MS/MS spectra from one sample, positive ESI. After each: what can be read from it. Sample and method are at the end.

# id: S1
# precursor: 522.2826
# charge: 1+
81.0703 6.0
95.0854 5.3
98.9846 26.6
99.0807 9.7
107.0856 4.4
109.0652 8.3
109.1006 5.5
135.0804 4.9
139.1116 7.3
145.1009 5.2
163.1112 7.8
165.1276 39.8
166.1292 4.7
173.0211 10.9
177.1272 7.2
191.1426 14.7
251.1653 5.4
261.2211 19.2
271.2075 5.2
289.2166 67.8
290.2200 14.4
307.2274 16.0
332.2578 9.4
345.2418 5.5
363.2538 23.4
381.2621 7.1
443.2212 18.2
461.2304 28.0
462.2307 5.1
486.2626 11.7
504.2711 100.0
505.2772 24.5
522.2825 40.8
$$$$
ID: Ion C24H45NO9P+, likely [M+H]+ of C24H44NO9P; structure open. Likely class: Glycerophospholipids. Retention 591 s.
Peak formulas, by exact mass: m/z 522.2825 C24H45NO9P+ precursor; m/z 504.2711 C24H43NO8P+ loss of H2O; m/z 486.2626 C24H41NO7P+ loss of 2 H2O; m/z 461.2304 C22H38O8P+ loss of C2H7NO; m/z 443.2212 C22H36O7P+ loss of C2H9NO2; m/z 381.2621 C22H37O5+; m/z 363.2538 C22H35O4+; m/z 345.2418 C22H33O3+; m/z 332.2578 C21H34NO2+; m/z 307.2274 C19H31O3+; m/z 289.2166 C19H29O2+; m/z 261.2211 C18H29O+; m/z 251.1653 C15H23O3+; m/z 191.1426 C13H19O+; m/z 177.1272 C12H17O+; m/z 173.0211 C3H10O6P+; m/z 165.1276 C11H17O+; m/z 163.1112 C11H15O+; m/z 145.1009 C11H13+; m/z 139.1116 C9H15O+; m/z 135.0804 C9H11O+; m/z 109.1006 C8H13+; m/z 109.0652 C7H9O+; m/z 107.0856 C8H11+; m/z 99.0807 C6H11O+; m/z 98.9846 H4O4P+; m/z 95.0854 C7H11+; m/z 81.0703 C6H9+

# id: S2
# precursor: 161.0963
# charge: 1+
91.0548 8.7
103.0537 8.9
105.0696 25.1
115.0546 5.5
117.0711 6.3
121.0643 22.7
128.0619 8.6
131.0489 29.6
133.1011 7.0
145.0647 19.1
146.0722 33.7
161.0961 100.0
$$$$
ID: Composition C11H13O+; not identified further. Retention 609 s.
Peak formulas, by exact mass: m/z 161.0961 C11H13O+ precursor; m/z 146.0722 C10H10O+•; m/z 145.0647 C10H9O+ loss of CH4; m/z 133.1011 C10H13+ loss of CO; m/z 131.0489 C9H7O+ loss of C2H6; m/z 128.0619 C10H8+•; m/z 121.0643 C8H9O+ loss of C3H4; m/z 115.0546 C9H7+ loss of C2H6O; m/z 105.0696 C8H9+ loss of C3H4O; m/z 103.0537 C8H7+ loss of C3H6O; m/z 91.0548 C7H7+ loss of C4H6O

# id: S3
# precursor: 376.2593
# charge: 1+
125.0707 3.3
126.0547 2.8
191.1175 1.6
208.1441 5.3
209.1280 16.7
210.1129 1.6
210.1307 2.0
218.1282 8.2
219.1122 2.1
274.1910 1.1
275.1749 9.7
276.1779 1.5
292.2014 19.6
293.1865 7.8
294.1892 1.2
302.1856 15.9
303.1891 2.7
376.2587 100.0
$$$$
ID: Composition C21H34N3O3+; not identified further. Likely class: Benzene and substituted derivatives. Retention 628 s.
Peak formulas, by exact mass: m/z 376.2587 C21H34N3O3+ precursor; m/z 302.1856 C17H24N3O2+ loss of C4H10O; m/z 293.1865 C16H25N2O3+ loss of C5H9N; m/z 292.2014 C16H26N3O2+ loss of C5H8O; m/z 275.1749 C16H23N2O2+; m/z 274.1910 C16H24N3O+; m/z 219.1122 C12H15N2O2+; m/z 218.1282 C12H16N3O+; m/z 210.1129 C11H16NO3+; m/z 209.1280 C11H17N2O2+; m/z 208.1441 C11H18N3O+; m/z 191.1175 C11H15N2O+; m/z 126.0547 C6H8NO2+; m/z 125.0707 C6H9N2O+

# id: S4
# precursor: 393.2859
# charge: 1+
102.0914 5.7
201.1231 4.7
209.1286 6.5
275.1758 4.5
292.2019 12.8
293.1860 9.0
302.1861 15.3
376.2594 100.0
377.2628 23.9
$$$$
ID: Composition C21H37N4O3+; not identified further. Likely class: Benzene and substituted derivatives. Retention 633 s.
Peak formulas, by exact mass: m/z 376.2594 C21H34N3O3+ loss of NH3; m/z 302.1861 C19H26O3+•; m/z 293.1860 C16H25N2O3+; m/z 292.2019 C16H26N3O2+; m/z 275.1758 C16H23N2O2+; m/z 209.1286 C11H17N2O2+; m/z 201.1231 C9H17N2O3+; m/z 102.0914 C5H12NO+

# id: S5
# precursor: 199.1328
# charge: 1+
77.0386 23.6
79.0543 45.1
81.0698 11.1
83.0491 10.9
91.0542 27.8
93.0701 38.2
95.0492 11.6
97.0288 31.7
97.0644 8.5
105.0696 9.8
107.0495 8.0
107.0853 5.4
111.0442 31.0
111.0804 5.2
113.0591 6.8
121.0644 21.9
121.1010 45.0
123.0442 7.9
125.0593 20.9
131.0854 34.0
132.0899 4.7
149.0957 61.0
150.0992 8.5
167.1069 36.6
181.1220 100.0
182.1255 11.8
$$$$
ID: Composition C11H19O3+; not identified further. Retention 636 s.
Peak formulas, by exact mass: m/z 181.1220 C11H17O2+ loss of H2O; m/z 167.1069 C10H15O2+ loss of CH4O; m/z 149.0957 C10H13O+ loss of CH6O2; m/z 131.0854 C10H11+ loss of CH8O3; m/z 125.0593 C7H9O2+ loss of C4H10O; m/z 121.1010 C9H13+ loss of C2H6O3; m/z 121.0644 C8H9O+ loss of C3H10O2; m/z 113.0591 C6H9O2+ loss of C5H10O; m/z 111.0804 C7H11O+ loss of C4H8O2; m/z 111.0442 C6H7O2+ loss of C5H12O; m/z 107.0853 C8H11+ loss of C3H8O3; m/z 107.0495 C7H7O+ loss of C4H12O2; m/z 105.0696 C8H9+ loss of C3H10O3; m/z 97.0644 C6H9O+; m/z 97.0288 C5H5O2+; m/z 95.0492 C6H7O+; m/z 93.0701 C7H9+; m/z 91.0542 C7H7+; m/z 83.0491 C5H7O+; m/z 81.0698 C6H9+; m/z 79.0543 C6H7+; m/z 77.0386 C6H5+

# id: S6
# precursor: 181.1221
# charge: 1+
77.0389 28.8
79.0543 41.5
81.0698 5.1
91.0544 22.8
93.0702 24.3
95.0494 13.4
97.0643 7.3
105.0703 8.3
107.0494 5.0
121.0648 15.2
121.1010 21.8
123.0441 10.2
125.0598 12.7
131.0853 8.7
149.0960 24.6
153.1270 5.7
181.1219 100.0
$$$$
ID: Composition C11H17O2+; not identified further. May be an in-source fragment of S5. Retention 639 s.
Peak formulas, by exact mass: m/z 181.1219 C11H17O2+ precursor; m/z 153.1270 C10H17O+ loss of CO; m/z 149.0960 C10H13O+ loss of CH4O; m/z 131.0853 C10H11+ loss of CH6O2; m/z 125.0598 C7H9O2+ loss of C4H8; m/z 123.0441 C7H7O2+ loss of C4H10; m/z 121.1010 C9H13+ loss of C2H4O2; m/z 121.0648 C8H9O+ loss of C3H8O; m/z 107.0494 C7H7O+ loss of C4H10O; m/z 105.0703 C8H9+ loss of C3H8O2; m/z 97.0643 C6H9O+ loss of C5H8O; m/z 95.0494 C6H7O+ loss of C5H10O; m/z 93.0702 C7H9+ loss of C4H8O2; m/z 91.0544 C7H7+ loss of C4H10O2; m/z 81.0698 C6H9+; m/z 79.0543 C6H7+; m/z 77.0389 C6H5+

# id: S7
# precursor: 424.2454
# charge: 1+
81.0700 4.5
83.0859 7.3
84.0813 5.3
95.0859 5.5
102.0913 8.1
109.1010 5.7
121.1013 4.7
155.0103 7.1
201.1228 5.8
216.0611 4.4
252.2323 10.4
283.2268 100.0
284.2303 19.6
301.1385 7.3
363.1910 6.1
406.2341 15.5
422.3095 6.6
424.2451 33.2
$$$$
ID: lysophosphatidylethanolamine; LPE 14:1; C19H38NO7P; [M+H]+. Retention 642 s.
Peak formulas, by exact mass: m/z 424.2451 C19H39NO7P+ precursor; m/z 406.2341 C19H37NO6P+ loss of H2O; m/z 283.2268 C17H31O3+; m/z 252.2323 C16H30NO+; m/z 155.0103 C3H8O5P+; m/z 121.1013 C9H13+; m/z 109.1010 C8H13+; m/z 102.0913 C5H12NO+; m/z 95.0859 C7H11+; m/z 84.0813 C5H10N+; m/z 83.0859 C6H11+; m/z 81.0700 C6H9+

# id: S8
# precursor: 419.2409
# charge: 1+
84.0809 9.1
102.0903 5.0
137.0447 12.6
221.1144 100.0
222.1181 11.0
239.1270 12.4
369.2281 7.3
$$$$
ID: Composition C22H36NaO6+; not identified further. Retention 642 s.
Peak formulas, by exact mass: m/z 369.2281 C20H33O6+ loss of C2H3Na; m/z 239.1270 C13H19O4+; m/z 221.1144 C11H18NaO3+; m/z 137.0447 C4H9O5+

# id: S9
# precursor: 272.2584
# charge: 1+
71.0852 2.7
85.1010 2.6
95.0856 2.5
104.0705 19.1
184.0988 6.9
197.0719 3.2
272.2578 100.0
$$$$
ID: Composition C16H34NO2+; not identified further. Retention 643 s.
Peak formulas, by exact mass: m/z 272.2578 C16H34NO2+ precursor; m/z 104.0705 C4H10NO2+; m/z 95.0856 C7H11+; m/z 85.1010 C6H13+; m/z 71.0852 C5H11+
Structure candidates for C16H33NO2 [M+H]+, most likely first: 2-(Dodecyldimethylammonio)acetate, CCCCCCCCCCCC[N+](C)(C)CC(=O)[O-], p=30%; none of these, p=70%

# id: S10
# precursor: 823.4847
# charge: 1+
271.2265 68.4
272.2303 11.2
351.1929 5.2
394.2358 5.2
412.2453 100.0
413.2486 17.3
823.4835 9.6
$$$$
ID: Composition C36H77N2O14P2+; not identified further. Likely class: Glycerophospholipids. Retention 654 s.
Peak formulas, by exact mass: m/z 823.4835 C36H77N2O14P2+ precursor; m/z 412.2453 C18H39NO7P+; m/z 271.2265 C16H31O3+

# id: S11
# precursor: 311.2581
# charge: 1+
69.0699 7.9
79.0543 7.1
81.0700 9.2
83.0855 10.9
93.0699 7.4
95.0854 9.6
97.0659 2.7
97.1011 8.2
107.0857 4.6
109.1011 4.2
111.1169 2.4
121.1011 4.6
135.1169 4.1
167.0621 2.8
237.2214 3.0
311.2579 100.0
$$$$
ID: Composition C19H35O3+; not identified further. Likely class: Glycerolipids. Retention 675 s.
Peak formulas, by exact mass: m/z 311.2579 C19H35O3+ precursor; m/z 237.2214 C16H29O+ loss of C3H6O2; m/z 135.1169 C10H15+; m/z 121.1011 C9H13+; m/z 111.1169 C8H15+; m/z 109.1011 C8H13+; m/z 107.0857 C8H11+; m/z 97.1011 C7H13+; m/z 95.0854 C7H11+; m/z 93.0699 C7H9+; m/z 83.0855 C6H11+; m/z 81.0700 C6H9+; m/z 79.0543 C6H7+; m/z 69.0699 C5H9+

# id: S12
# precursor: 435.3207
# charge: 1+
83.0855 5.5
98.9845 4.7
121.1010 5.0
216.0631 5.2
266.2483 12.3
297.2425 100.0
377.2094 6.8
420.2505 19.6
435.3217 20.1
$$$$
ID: Level 4: C25H42N2O4 | [M+H]+. Retention 685 s.
Peak formulas, by exact mass: m/z 435.3217 C25H43N2O4+ precursor; m/z 297.2425 C18H33O3+; m/z 266.2483 C17H32NO+; m/z 121.1010 C9H13+; m/z 83.0855 C6H11+

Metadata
The study covers: Burkholderia thailandensis E264, Vibrio coralliilyticus, Pseudoalteromonas
Acquired on: impact II
This injection: extract: dried (lyophilized) material; material: bacterial culture from coral isolate
MassIVE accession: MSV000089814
